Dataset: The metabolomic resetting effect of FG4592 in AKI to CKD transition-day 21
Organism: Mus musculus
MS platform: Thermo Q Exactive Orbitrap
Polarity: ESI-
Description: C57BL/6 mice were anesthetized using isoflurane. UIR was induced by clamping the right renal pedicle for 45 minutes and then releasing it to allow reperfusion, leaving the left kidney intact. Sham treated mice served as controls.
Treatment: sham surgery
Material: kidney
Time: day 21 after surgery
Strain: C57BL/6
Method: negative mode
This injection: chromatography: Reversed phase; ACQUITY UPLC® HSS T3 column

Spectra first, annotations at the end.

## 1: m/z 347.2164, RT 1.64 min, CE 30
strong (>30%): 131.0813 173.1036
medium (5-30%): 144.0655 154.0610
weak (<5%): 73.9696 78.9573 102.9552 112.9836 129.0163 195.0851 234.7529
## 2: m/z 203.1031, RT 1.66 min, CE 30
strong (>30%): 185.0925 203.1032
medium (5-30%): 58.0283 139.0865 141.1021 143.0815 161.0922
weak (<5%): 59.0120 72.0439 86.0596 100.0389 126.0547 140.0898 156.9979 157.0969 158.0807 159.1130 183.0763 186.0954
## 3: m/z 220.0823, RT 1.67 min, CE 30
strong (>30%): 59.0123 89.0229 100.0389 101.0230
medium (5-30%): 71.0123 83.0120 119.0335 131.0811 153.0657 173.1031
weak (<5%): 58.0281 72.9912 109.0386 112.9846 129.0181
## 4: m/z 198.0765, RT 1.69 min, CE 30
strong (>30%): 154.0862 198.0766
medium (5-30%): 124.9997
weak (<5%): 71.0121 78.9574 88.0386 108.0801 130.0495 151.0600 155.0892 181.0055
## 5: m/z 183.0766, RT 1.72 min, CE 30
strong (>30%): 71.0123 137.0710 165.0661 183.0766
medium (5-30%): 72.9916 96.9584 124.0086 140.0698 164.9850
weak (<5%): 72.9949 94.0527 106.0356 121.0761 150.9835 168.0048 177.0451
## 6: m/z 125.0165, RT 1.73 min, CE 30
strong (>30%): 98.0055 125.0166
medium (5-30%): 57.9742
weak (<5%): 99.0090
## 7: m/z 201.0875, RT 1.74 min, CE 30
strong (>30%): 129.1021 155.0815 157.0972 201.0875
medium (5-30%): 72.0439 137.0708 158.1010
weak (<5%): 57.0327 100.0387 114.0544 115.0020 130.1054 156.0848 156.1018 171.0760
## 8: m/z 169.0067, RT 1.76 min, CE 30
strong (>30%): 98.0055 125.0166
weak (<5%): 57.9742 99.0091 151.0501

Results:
1 (347.2164): Composition C12H27N8O4-; not identified further.
Assigned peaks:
131.0813: C5H11N2O2-
144.0655: C6H10NO3-
154.0610: C6H8N3O2-
173.1036: C6H13N4O2-
2 (203.1031): Composition C8H15N2O4-; not identified further.
Assigned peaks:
58.0283: C2H4NO-
59.0120: C2H3O2-
72.0439: C3H6NO-
100.0389: C4H6NO2-
126.0547: C6H8NO2-
139.0865: C7H11N2O-
141.1021: C7H13N2O-
143.0815: C6H11N2O2-
157.0969: C7H13N2O2-
159.1130: C7H15N2O2-
161.0922: C6H13N2O3-
185.0925: C8H13N2O3-
203.1032: C8H15N2O4- (precursor)
3 (220.0823): [M-H]-, C8H15NO6, CC(=O)NC1C(O)OC(CO)C(O)C1O, N-acetylglucosamine [level 2] Could also be N-Acetyl-D-Mannosamine (CC(=O)NC(C=O)C(O)C(O)C(O)CO).
Assigned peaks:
58.0281: C2H4NO-
59.0123: C2H3O2-
71.0123: C3H3O2-
72.9912: C2HO3-
83.0120: C4H3O2-
89.0229: C3H5O3-
100.0389: C4H6NO2-
101.0230: C4H5O3-
119.0335: C4H7O4-
4 (198.0765): Composition C9H12NO4-; not identified further.
Assigned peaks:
71.0121: C3H3O2-
108.0801: C7H10N-
130.0495: C5H8NO3-
154.0862: C8H12NO2-
198.0766: C9H12NO4- (precursor)
5 (183.0766): Best ion formula, uncertain: C8H11N2O3-.
Assigned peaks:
71.0123: C3H3O2-
72.9916: C2HO3-
121.0761: C7H9N2-
137.0710: C7H9N2O-
140.0698: C7H10NO2-
165.0661: C8H9N2O2-
183.0766: C8H11N2O3- (precursor)
6 (125.0165): Ion C5H5N2S-, likely [M-H]- of C5H6N2S; structure open.
Assigned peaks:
57.9742: CNS-
98.0055: C4H4NS-
125.0166: C5H5N2S- (precursor)
7 (201.0875): Composition C8H13N2O4-; not identified further.
Assigned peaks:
72.0439: C3H6NO-
129.1021: C6H13N2O-
137.0708: C7H9N2O-
155.0815: C7H11N2O2-
157.0972: C7H13N2O2-
201.0875: C8H13N2O4- (precursor)
8 (169.0067): Best ion formula, uncertain: C6H5N2O2S-.
Assigned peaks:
98.0055: C4H4NS-
125.0166: C5H5N2S-
